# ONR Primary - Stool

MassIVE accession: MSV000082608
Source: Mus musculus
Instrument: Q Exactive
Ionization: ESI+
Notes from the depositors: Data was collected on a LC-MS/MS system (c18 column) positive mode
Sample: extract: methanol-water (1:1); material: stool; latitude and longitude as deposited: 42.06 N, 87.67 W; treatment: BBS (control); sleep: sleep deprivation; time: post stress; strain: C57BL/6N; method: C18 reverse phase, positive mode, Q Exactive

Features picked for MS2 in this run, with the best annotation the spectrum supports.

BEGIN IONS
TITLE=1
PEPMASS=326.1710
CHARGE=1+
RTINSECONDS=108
70.0654 53 C4H8N+
70.0808 11
71.0858 20
83.0603 12
84.0808 18
95.0604 21
99.0805 18
110.0712 105 C5H8N3+
116.0699 14
156.0765 14
211.1428 15
253.1528 27
262.1546 56 C14H20N3O2+
265.1551 61 C14H21N2O3+
280.1653 999 C14H22N3O3+
281.1705 37
282.1139 13
282.1816 14
290.1417 15
307.2084 27
309.1288 14
326.1710 669 precursor
END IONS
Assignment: C15H24N3O5+; most likely C15H23N3O5 as [M+H]+. No structure assigned. Class: Carboxylic acids and derivatives.
Possible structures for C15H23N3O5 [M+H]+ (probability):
  0.20 O=C(O)CCCCCCCC(=O)NC(Cc1cnc[nH]1)C(=O)O (in silico)
  0.80 other

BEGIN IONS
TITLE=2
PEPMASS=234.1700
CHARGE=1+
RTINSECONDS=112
55.0546 22
62.0605 139 C2H8NO+
70.0653 22
72.0446 29
74.0603 33
83.0489 21
84.0808 30
84.9601 30
86.0964 18
87.0990 18
95.0854 86 C7H11+
109.1014 23
112.1117 79 C7H14N+
132.0655 182 C5H10NO3+
134.0963 110 C9H12N+
146.1176 28
156.1382 817 C9H18NO+
157.1411 35
172.1701 29
174.1488 999 C9H20NO2+
175.1525 35
198.1486 36
216.1593 248 C11H22NO3+
219.9394 20
234.1701 624 precursor
END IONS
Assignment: C11H24NO4+; most likely C11H23NO4 as [M+H]+. No structure assigned.
Possible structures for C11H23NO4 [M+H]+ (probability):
  0.10 CCCCCC(O)C(CC(=O)O)NCCO (in silico)
  0.90 other

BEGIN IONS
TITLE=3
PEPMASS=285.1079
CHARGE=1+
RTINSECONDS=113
68.0497 13
70.0656 50 C4H8N+
80.0495 11
84.0809 281 C5H10N+
112.0867 12
130.0865 114 C6H12NO2+
134.0964 999 C9H12N+
135.0999 41
151.1233 13
170.1298 10
178.0865 68 C10H12NO2+
188.0686 14
197.1282 274 C10H17N2O2+
198.1328 15
239.1029 19
END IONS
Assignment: Formula C12H16N2O6 ([M+H]+), rings plus double bonds: 6. No structure assigned.

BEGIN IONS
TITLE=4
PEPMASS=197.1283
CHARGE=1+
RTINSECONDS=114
68.0496 14
70.0655 13
84.0809 278 C5H10N+
109.1012 11
130.0861 126 C6H12NO2+
134.0964 999 C9H12N+
135.0998 28
137.0959 28
151.1230 10
152.1070 29
180.1013 12
197.1284 201 precursor
END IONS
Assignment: Ion formula C10H17N2O2+; adduct and structure open.

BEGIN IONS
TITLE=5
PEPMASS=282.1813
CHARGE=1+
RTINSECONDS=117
69.0184 24
69.0701 25
70.0654 45 C4H8N+
73.9139 25
84.0808 130 C5H10N+
95.0605 39
95.0859 37
99.0804 33
110.0714 70 C5H8N3+
122.0596 30
124.0393 185 C6H6NO2+
130.0859 30
132.1543 31
136.8473 26
209.1649 51 C12H21N2O+
221.1656 50 C13H21N2O+
236.1759 999 C13H22N3O+
237.1594 38
264.0185 176
282.1802 682 precursor
END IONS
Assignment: Level 4: C14H23N3O3 | [M+H]+.

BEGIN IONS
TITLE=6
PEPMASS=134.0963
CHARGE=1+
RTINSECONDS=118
53.0391 29 C4H5+
55.0184 42
56.9653 54
67.0544 36 C5H7+
74.0240 140
74.9376 127
77.9924 24
79.0543 247 C6H7+
80.0496 44 C5H6N+
88.0216 50
88.0393 58
91.0543 214 C7H7+
92.9485 47
93.0701 113 C7H9+
98.9754 27
105.0699 326 C8H9+
106.0654 110 C7H8N+
106.0730 32
107.0491 172
107.0854 146 C8H11+
115.0541 45
115.9643 149
117.0701 112 C9H9+
134.0962 999 precursor
END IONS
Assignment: Ion formula C9H12N+; adduct and structure open. May be an in-source fragment.

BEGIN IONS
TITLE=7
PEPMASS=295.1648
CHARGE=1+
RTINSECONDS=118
55.0547 56 C4H7+
72.0811 12
83.0494 17 C5H7O+
84.0809 341 C5H10N+
86.0964 44 C5H12N+
91.0540 11
95.0608 12
96.0446 28 C5H6NO+
101.0600 101 C5H9O2+
116.0704 14 C5H10NO2+
119.0495 21 C8H7O+
120.0444 152 C7H6NO+
120.0808 11
122.0709 12
130.0863 134 C6H12NO2+
133.0764 17 C8H9N2+
136.0757 300 C8H10NO+
136.1725 11
166.1228 225 C10H16NO+
170.9207 10
177.1023 15 C10H13N2O+
195.1128 277 C10H15N2O2+
206.1176 46 C12H16NO2+
215.1137 14
249.1606 14 C14H21N2O2+
280.7869 11
295.1653 999 precursor
END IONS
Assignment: Ion formula C15H23N2O4+; adduct and structure open. Class: Carboxylic acids and derivatives.
Possible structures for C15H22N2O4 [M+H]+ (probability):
  0.12 2-(6-aminohexanoylamino)-3-(4-hydroxyphenyl)propanoic acid, NCCCCCC(=O)NC(Cc1ccc(O)cc1)C(=O)O
  0.88 other

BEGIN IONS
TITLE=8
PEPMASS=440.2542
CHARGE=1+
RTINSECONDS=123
68.0781 38
70.0655 94 C4H8N+
72.0811 999 C4H10N+
84.0809 215 C5H10N+
107.0492 65 C7H7O+
110.0711 48 C5H8N3+
112.1123 54 C7H14N+
116.0711 55 C5H10NO2+
218.0067 45
246.1124 100 C14H16NO3+
345.8204 49
352.1542 578 C21H22NO4+
360.2626 65
369.1818 307 C21H25N2O4+
423.2273 352 C25H31N2O4+
440.2565 592 precursor
END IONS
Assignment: Level 4: C25H34N3O4+.

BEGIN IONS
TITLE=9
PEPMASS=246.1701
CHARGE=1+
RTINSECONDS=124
55.0547 15
62.0604 70 C2H8NO+
67.0544 12
69.0703 12
70.0655 22
72.0447 22
72.0808 39
80.0493 16
81.0699 20
84.0807 24
85.0400 75
86.0965 999 C5H12N+
87.0999 107
98.0599 49 C5H8NO+
100.0757 20
107.0852 12
112.0760 29
132.1018 40 C6H14NO2+
182.1543 24
186.1483 73 C10H20NO2+
192.1380 38
199.1800 16
200.1658 12
210.1487 395 C12H20NO2+
211.1520 13
228.1594 588 C12H22NO3+
229.1633 19
246.1696 702 precursor
END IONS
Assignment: Ion formula C12H24NO4+; adduct and structure open.

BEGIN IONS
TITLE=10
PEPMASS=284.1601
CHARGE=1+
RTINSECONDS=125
57.0497 20
70.0658 36 C4H8N+
81.0699 25
84.0808 230 C5H10N+
95.0860 26
107.0856 28
108.1150 21
110.0718 45 C5H8N3+
111.0550 185 C5H7N2O+
112.0505 210 C4H6N3O+
130.0863 37 C6H12NO2+
134.0964 169 C9H12N+
136.0506 699 C6H6N3O+
149.0597 33 C9H9O2+
150.0663 162 C7H8N3O+
154.0617 97 C6H8N3O2+
157.0614 149 C6H9N2O3+
178.0875 31
188.0689 44
248.1393 279 C13H18N3O2+
266.1504 115 C13H20N3O3+
268.8781 26
284.1606 999 precursor
END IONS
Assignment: Ion formula C13H22N3O4+; adduct and structure open.

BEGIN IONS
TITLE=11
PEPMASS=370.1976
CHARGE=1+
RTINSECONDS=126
70.0654 77
81.9700 11
83.0606 13 C4H7N2+
84.0811 74
86.0962 38
93.0446 15
95.0605 99 C5H7N2+
110.0714 291 C5H8N3+
112.0865 11 C5H10N3+
113.0708 14
116.0706 10
130.0858 12
150.0559 12
152.0708 13
156.0766 57 C6H10N3O2+
250.9681 10
299.1152 11
306.1797 45
309.1800 38
324.1916 559 C16H26N3O4+
325.1987 27
326.2060 15 C16H28N3O4+
370.1968 999 precursor
END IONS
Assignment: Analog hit: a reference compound | O=C(O)C(Cc1cnc[nH]1)NC1CCCC1 | [M+H]+ | delta +146.0579 | +C6H10O4. 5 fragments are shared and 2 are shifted. So [M+H]+ of C17H27N3O6. The formula is firmer than the structure.

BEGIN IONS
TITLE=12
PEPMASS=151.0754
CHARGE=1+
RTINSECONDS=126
55.0183 106 C3H3O+
56.0499 47
56.9653 33
67.0546 161 C5H7+
79.0546 221 C6H7+
81.0337 38
81.0702 133 C6H9+
91.0541 52 C7H7+
93.0698 109 C7H9+
95.0491 110 C6H7O+
95.0856 353 C7H11+
100.0243 40
105.0699 558 C8H9+
107.0491 37
107.0852 31
109.0648 129 C7H9O+
110.0600 32
122.0194 56
122.0601 28
123.0442 48 C7H7O2+
123.0803 999 C8H11O+
124.0840 27
128.0190 35
133.0648 281 C9H9O+
151.0753 784 precursor
END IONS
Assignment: Ion formula C9H11O2+; adduct and structure open.

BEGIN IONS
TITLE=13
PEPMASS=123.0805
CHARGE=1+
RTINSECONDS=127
53.0390 13 C4H5+
55.0184 28 C3H3O+
55.0547 28 C4H7+
56.9653 5
57.0338 17 C3H5O+
65.0389 6
67.0546 181 C5H7+
79.0544 150 C6H7+
80.0496 12
80.0576 7
81.0338 21 C5H5O+
81.0448 40
81.0700 146 C6H9+
91.0541 5
93.0700 56 C7H9+
95.0491 97 C6H7O+
95.0855 258 C7H11+
96.0444 11
96.0885 5
97.0076 23
99.0032 6
100.0244 27
105.0699 71 C8H9+
123.0804 999 precursor
END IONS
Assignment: Ion formula C8H11O+; adduct and structure open.

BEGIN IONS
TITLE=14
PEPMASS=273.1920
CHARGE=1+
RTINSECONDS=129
60.0559 10
69.0701 32
70.0654 24
82.0652 12
84.0808 31
86.0600 12
86.0965 144 C5H12N+
100.0757 212 C5H10NO+
101.0597 40 C5H9O2+
112.0756 11
132.1018 41 C6H14NO2+
142.0978 76 C6H12N3O+
160.1081 985 C6H14N3O2+
167.1543 58 C10H19N2+
168.1384 298 C10H18NO+
169.1420 21
210.1604 33
211.1438 12
213.1599 131 C11H21N2O2+
214.1438 746 C11H20NO3+
215.1477 35
238.1563 11
256.1658 59 C12H22N3O3+
273.1921 999 precursor
END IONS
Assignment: C12H25N4O3+; most likely C12H24N4O3 as [M+H]+. No structure assigned. Class: Carboxylic acids and derivatives.
Possible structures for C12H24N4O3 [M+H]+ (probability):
  0.18 CCC(C)C(NC(=O)CCCCNC(=N)N)C(=O)O (in silico)
  0.04 CC(C)CC(NC(=O)CCCCNC(=N)N)C(=O)O (in silico)
  0.78 other

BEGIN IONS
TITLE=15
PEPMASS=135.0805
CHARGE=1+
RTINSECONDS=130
50.0571 8
53.0392 9
55.0184 134 C3H3O+
67.0546 54 C5H7+
79.0544 316 C6H7+
91.0542 180 C7H7+
92.0577 11
93.0700 163 C7H9+
105.0699 214 C8H9+
106.0653 12
106.0732 25
107.0490 152 C7H7O+
107.0855 214 C8H11+
108.0448 10
108.0521 12
115.0541 22
117.0702 100 C9H9+
118.0733 13
119.0488 15 C8H7O+
133.0648 14
135.0804 999 precursor
END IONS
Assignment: Ion formula C9H11O+; adduct and structure open.

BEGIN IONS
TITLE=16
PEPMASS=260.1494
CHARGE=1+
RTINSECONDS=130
70.0654 85 C4H8N+
72.0810 51 C4H10N+
74.0239 353 C2H4NO2+
81.0700 136 C6H9+
84.0810 287 C5H10N+
86.0967 151 C5H12N+
97.1010 58 C7H13+
107.0855 63 C8H11+
109.1015 54 C8H13+
120.0810 52 C8H10N+
123.1171 162 C9H15+
125.0963 66 C8H13O+
130.0860 52 C6H12NO2+
133.1012 142 C10H13+
146.0449 302 C5H8NO4+
170.0968 55 C12H12N+
172.0759 76 C11H10NO+
178.1221 63 C11H16NO+
182.1173 64 C10H16NO2+
187.1335 274 C10H19O3+
189.1125 139 C9H17O4+
196.1331 999 C11H18NO2+
214.1438 577 C11H20NO3+
218.0804 80
224.1278 208 C12H18NO3+
225.1114 61 C12H17O4+
242.1384 59 C12H20NO4+
260.1483 147 precursor
END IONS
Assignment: C12H22NO5+; most likely C12H21NO5 as [M+H]+. No structure assigned.

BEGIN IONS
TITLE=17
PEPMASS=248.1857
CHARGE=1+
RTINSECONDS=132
56.0500 85 C3H6N+
70.0655 179 C4H8N+
74.0602 455 C3H8NO+
76.0396 54 C2H6NO2+
79.0543 62 C6H7+
81.0700 93 C6H9+
84.0810 340 C5H10N+
86.0965 200 C5H12N+
91.9112 51
98.0601 71 C5H8NO+
105.0701 47 C8H9+
109.1015 59 C8H13+
110.0717 63
146.1175 235 C7H16NO2+
148.1120 49 C10H14N+
149.1329 53 C11H17+
170.1159 56
177.1283 56 C12H17O+
188.1280 74 C9H18NO3+
189.0909 54
194.1536 234 C12H20NO+
195.1379 91 C12H19O2+
202.0862 62
203.1064 64
212.1644 443 C12H22NO2+
213.1487 58 C12H21O3+
230.1752 644 C12H24NO3+
248.1859 999 precursor
END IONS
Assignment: C12H26NO4+; most likely C12H25NO4 as [M+H]+. No structure assigned.

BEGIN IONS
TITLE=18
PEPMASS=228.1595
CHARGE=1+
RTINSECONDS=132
55.0547 17
67.0544 17 C5H7+
69.0701 17 C5H9+
70.0653 75 C4H8N+
72.0446 50 C3H6NO+
81.0698 22 C6H9+
83.0494 18 C5H7O+
84.0445 17 C4H6NO+
84.0808 67 C5H10N+
86.0964 108 C5H12N+
93.9670 11
97.0647 53 C6H9O+
98.0599 72 C5H8NO+
100.0507 10
110.0715 21
111.0442 13
116.0705 45 C5H10NO2+
141.0696 11
182.1179 63 C10H16NO2+
182.1536 54 C11H20NO+
192.1385 22 C12H18NO+
200.0713 13
210.1134 26
210.1490 414 C12H20NO2+
228.1593 999 precursor
END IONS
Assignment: Ion formula C12H22NO3+; adduct and structure open.

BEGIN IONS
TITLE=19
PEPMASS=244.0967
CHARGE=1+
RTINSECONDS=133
70.0655 299 C4H8N+
79.0545 33 C6H7+
81.0700 37 C6H9+
84.0809 253
86.0964 155
95.0851 47
96.0443 783 C5H6NO+
103.0541 620 C8H7+
107.0494 354 C7H7O+
110.0713 34
128.0707 77 C6H10NO2+
130.0871 31
131.0492 544 C9H7O+
132.0816 31
135.0569 29
140.0525 35
149.0598 56 C9H9O2+
166.1231 42
181.0988 33
182.1545 40
184.1334 300
185.1898 33
198.0934 33
208.1358 36
226.1438 119
244.0967 999 precursor
END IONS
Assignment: Ion formula C14H14NO3+; adduct and structure open.
Possible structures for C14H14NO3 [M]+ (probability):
  0.30 2-(3-hydroxypyridin-1-ium-1-yl)-3-phenylpropanoate, O=C(O)C(Cc1ccccc1)[n+]1cccc(O)c1
  0.70 other

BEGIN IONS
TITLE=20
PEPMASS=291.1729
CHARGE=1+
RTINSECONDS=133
61.0110 16
70.0655 42 C4H8N+
72.0813 14
84.0809 427 C5H10N+
86.0966 17
98.0962 11
132.0841 999 C6H14NS+
198.1120 14
244.1564 10
274.1083 21
291.1722 177 precursor
END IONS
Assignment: C13H27N2O3S+; most likely C13H26N2O3S as [M+H]+. No structure assigned. Class: Carboxylic acids and derivatives.

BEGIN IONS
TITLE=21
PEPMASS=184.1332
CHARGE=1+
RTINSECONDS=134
57.0342 26
57.0795 25
57.9491 24
70.0654 999 C4H8N+
71.0625 29
72.0810 55 C4H10N+
81.0701 49 C6H9+
82.0651 33
84.0447 31
84.0812 50 C5H10N+
84.9601 128
86.0968 174 C5H12N+
87.0444 28
91.0543 38
93.0703 129 C7H9+
95.0853 40
105.0695 29
121.1018 42 C9H13+
123.0814 36
124.0763 31
137.0792 35
137.0965 37
138.0915 40
138.1282 45 C9H16N+
156.1018 72 C8H14NO2+
166.1233 206 C10H16NO+
184.1331 579 precursor
END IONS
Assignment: Ion formula C10H18NO2+; adduct and structure open.

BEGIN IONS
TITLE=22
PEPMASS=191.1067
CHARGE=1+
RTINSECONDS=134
67.0546 112 C5H7+
79.0543 49 C6H7+
91.0544 167 C7H7+
93.0700 47 C7H9+
95.0491 121 C6H7O+
97.0650 38 C6H9O+
107.0493 223 C7H7O+
107.0857 46 C8H11+
117.0697 116 C9H9+
119.0852 42 C9H11+
121.0646 38 C8H9O+
125.0601 34 C7H9O2+
129.0699 49 C10H9+
131.0855 596 C10H11+
133.0647 154 C9H9O+
135.0805 97 C9H11O+
135.1166 37 C10H15+
145.1012 553 C11H13+
146.0601 130
147.0803 126 C10H11O+
149.0961 107 C10H13O+
155.0852 296 C12H11+
162.0549 110
163.0751 37 C10H11O2+
163.1120 181 C11H15O+
173.0957 557 C12H13O+
173.1321 39
191.1062 999 precursor
END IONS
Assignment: Ion formula C12H15O2+; adduct and structure open. May be an in-source fragment.
